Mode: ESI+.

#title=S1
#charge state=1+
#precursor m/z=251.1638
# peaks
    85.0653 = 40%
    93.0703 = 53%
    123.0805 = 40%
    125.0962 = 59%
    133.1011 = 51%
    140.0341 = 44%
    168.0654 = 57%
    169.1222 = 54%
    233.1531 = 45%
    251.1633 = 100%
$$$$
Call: Ion formula C15H23O3+; adduct and structure open. Confidence 1.00. Observed at 226 s.
Annotated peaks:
  85.0653 C5H9O+
  93.0703 C7H9+
  123.0805 C8H11O+
  125.0962 C8H13O+
  133.1011 C10H13+
  169.1222 C10H17O2+ loss of C5H6O
  233.1531 C15H21O2+ loss of H2O
  251.1633 C15H23O3+ precursor

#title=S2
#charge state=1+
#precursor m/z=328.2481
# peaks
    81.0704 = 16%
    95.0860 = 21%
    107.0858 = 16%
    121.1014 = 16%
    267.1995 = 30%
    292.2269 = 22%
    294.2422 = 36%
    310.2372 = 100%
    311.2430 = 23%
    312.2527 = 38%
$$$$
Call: Ion formula C18H34NO4+; adduct and structure open. Confidence 0.99. Observed at 227 s.
Annotated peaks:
  81.0704 C6H9+
  95.0860 C7H11+
  107.0858 C8H11+
  121.1014 C9H13+
  292.2269 C18H30NO2+ loss of 2 H2O
  310.2372 C18H32NO3+ loss of H2O

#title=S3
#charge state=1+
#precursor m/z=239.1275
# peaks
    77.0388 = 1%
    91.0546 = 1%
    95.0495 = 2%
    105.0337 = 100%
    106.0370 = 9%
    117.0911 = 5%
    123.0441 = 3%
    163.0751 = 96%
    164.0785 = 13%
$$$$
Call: Ion C13H19O4+, likely [M+H]+ of C13H18O4; structure open. Likely class: Benzene and substituted derivatives. Confidence 0.97. Observed at 229 s.
Annotated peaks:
  105.0337 C7H5O+
  117.0911 C6H13O2+
  163.0751 C10H11O2+ loss of C3H8O2

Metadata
Species named by the depositors: Bike
Instrument: Q Exactive
Preparation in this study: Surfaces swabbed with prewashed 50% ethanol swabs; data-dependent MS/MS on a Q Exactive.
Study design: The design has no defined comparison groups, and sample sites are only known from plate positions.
Sample metadata: extract: 50% ethanol swab; setting: bike and helmet surfaces; material: swab of bike, helmet or lock surface
Data set: Wide MS Course Human Habitat Group 1
